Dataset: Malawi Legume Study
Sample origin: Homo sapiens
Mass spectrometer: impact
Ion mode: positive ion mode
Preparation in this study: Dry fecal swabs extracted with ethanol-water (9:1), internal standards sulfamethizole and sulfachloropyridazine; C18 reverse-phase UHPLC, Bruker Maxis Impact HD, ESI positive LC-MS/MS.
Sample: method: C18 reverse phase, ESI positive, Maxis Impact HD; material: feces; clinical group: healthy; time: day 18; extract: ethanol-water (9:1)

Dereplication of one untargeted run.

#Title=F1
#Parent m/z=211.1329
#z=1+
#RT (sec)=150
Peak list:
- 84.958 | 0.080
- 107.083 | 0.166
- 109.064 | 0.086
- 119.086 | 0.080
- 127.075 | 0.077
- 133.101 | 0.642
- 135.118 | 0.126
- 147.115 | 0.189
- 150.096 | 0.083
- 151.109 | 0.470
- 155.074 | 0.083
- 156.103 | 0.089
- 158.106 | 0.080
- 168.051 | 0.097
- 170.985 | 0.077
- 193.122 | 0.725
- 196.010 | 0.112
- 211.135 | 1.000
Ion formula C12H19O3+; adduct and structure open.
Possible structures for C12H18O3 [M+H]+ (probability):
Jasmonic acid, CCC=CCC1C(=O)CCC1CC(=O)O: 0.07
Botryosphaerinone, CCC=CCC1CC(=O)CC1CC(=O)O: 0.03
other: 0.90
Peaks:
211.135 C12H19O3+ (precursor)
193.122 C12H17O2+ (loss of H2O)
135.118 C10H15+ (loss of C2H4O3)
133.101 C10H13+ (loss of C2H6O3)
127.075 C7H11O2+ (loss of C5H8O)
119.086 C9H11+ (loss of C3H8O3)
109.064 C7H9O+

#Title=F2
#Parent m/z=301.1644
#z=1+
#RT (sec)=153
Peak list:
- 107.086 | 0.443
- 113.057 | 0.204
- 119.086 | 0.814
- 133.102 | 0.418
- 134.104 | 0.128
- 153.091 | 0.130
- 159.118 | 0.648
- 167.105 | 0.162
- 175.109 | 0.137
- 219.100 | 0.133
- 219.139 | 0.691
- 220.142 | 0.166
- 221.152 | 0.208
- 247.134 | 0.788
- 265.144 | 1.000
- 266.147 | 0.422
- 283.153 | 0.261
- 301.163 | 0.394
Best ion formula, uncertain: C15H25O6+.
Peaks:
301.163 C15H25O6+ (precursor)
283.153 C15H23O5+ (loss of H2O)
265.144 C15H21O4+ (loss of 2 H2O)
247.134 C15H19O3+ (loss of 3 H2O)
221.152 C14H21O2+ (loss of CH4O4)
219.139 C14H19O2+ (loss of CH6O4)
219.100 C13H15O3+ (loss of C2H10O3)
167.105 C10H15O2+
159.118 C12H15+
153.091 C9H13O2+
133.102 C10H13+
119.086 C9H11+
107.086 C8H11+

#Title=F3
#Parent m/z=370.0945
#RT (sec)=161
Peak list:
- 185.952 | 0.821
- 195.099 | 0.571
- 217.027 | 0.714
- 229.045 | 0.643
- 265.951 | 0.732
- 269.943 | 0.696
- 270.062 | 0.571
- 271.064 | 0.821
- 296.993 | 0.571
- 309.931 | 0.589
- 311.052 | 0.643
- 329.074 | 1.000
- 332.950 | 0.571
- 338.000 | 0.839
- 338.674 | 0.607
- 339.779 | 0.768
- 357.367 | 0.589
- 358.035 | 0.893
Not annotated.

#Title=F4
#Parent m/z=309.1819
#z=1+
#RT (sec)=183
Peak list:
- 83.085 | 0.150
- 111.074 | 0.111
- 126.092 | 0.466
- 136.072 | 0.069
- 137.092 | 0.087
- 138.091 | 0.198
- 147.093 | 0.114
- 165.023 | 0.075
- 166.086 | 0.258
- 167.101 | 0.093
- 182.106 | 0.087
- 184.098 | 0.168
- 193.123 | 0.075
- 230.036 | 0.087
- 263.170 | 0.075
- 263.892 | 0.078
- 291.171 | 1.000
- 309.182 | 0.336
C16H25N2O4+; most likely C16H24N2O4 as [M+H]+. No structure assigned.
Peaks:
309.182 C16H25N2O4+ (precursor)
291.171 C16H23N2O3+ (loss of H2O)
193.123 C12H17O2+
184.098 C9H14NO3+
166.086 C9H12NO2+
138.091 C8H12NO+
137.092 C4H13N2O3+
126.092 C7H12NO+
83.085 C6H11+

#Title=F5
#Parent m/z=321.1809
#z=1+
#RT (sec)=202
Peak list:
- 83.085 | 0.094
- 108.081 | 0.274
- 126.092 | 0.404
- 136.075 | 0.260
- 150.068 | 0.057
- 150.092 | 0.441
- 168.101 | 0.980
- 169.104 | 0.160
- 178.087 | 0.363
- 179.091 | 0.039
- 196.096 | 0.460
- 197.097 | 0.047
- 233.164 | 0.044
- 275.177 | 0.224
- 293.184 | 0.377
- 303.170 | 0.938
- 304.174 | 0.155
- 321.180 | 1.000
C17H25N2O4+; most likely C17H24N2O4 as [M+H]+. No structure assigned.
Peaks:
321.180 C17H25N2O4+ (precursor)
303.170 C17H23N2O3+ (loss of H2O)
293.184 C16H25N2O3+ (loss of CO)
275.177 C16H23N2O2+ (loss of CH2O2)
233.164 C14H21N2O+ (loss of C3H4O3)
196.096 C10H14NO3+
178.087 C10H12NO2+
168.101 C9H14NO2+
150.092 C9H12NO+
136.075 C8H10NO+
126.092 C7H12NO+
108.081 C7H10N+
83.085 C6H11+

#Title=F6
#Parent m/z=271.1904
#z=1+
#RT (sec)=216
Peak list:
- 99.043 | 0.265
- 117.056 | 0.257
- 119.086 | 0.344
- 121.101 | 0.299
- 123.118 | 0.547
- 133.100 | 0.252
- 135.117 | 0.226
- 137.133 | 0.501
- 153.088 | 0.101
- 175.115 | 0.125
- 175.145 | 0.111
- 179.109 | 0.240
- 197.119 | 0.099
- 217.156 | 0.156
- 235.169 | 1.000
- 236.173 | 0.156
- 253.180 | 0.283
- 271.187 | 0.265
C15H27O4+; most likely C15H26O4 as [M+H]+. No structure assigned.
Peaks:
253.180 C15H25O3+ (loss of H2O)
235.169 C15H23O2+ (loss of 2 H2O)
197.119 C11H17O3+ (loss of C4H10O)
137.133 C10H17+
135.117 C10H15+
133.100 C10H13+
123.118 C9H15+
121.101 C9H13+
119.086 C9H11+
99.043 C5H7O2+

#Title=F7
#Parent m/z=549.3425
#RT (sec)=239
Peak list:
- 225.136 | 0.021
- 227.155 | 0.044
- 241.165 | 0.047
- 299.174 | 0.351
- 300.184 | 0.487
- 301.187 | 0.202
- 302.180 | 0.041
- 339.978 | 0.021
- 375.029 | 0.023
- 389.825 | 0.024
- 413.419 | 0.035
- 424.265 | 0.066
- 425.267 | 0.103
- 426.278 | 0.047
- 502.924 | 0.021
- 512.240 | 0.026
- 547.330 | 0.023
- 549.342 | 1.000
No annotation.

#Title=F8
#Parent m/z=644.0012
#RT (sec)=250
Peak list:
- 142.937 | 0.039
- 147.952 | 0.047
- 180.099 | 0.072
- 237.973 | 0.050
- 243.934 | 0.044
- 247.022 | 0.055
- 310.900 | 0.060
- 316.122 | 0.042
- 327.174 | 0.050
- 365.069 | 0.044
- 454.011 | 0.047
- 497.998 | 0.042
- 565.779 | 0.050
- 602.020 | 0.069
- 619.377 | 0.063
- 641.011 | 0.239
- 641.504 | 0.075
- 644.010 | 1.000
Unknown.

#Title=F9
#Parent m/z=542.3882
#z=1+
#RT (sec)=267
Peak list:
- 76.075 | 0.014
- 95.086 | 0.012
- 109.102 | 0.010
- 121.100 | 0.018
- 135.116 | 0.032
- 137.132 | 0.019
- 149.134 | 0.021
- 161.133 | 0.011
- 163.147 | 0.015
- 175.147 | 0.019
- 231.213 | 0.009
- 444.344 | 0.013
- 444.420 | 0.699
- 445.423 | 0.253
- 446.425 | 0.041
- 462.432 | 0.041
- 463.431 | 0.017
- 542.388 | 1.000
C30H56NO5S+; most likely C30H55NO5S as [M+H]+. No structure assigned.
Peaks:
542.388 C30H56NO5S+ (precursor)
462.432 C30H56NO2+ (loss of SO3)
444.420 C30H54NO+ (loss of H2O4S)
135.116 C10H15+

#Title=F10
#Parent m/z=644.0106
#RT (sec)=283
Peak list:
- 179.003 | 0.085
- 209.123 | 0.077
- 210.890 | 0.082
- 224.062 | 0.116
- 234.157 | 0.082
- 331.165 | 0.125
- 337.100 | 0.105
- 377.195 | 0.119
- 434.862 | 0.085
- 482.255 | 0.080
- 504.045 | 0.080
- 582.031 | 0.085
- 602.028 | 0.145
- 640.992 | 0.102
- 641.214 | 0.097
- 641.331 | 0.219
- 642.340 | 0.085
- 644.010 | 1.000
Unassigned.

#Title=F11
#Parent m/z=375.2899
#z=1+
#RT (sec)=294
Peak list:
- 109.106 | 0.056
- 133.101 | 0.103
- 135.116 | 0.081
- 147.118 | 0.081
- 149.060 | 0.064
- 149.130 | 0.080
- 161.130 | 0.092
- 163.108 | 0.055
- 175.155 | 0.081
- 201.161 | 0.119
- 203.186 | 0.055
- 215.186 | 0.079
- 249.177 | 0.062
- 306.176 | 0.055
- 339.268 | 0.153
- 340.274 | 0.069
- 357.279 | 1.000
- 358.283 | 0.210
Ion formula C24H39O3+; adduct and structure open. Likely class: Steroids and steroid derivatives.
Peaks:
357.279 C24H37O2+ (loss of H2O)
339.268 C24H35O+ (loss of 2 H2O)
149.060 C9H9O2+
135.116 C10H15+
133.101 C10H13+

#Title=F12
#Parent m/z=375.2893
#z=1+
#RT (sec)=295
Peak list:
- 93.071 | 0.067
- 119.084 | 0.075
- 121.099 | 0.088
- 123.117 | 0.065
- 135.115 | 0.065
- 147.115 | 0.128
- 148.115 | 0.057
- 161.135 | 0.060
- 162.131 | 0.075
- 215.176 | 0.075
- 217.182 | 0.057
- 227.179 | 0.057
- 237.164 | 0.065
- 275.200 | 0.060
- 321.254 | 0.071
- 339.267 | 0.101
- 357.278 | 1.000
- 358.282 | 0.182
Ion formula C24H39O3+; adduct and structure open.
Peaks:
357.278 C24H37O2+ (loss of H2O)
339.267 C24H35O+ (loss of 2 H2O)
275.200 C18H27O2+
227.179 C17H23+
123.117 C9H15+
93.071 C7H9+
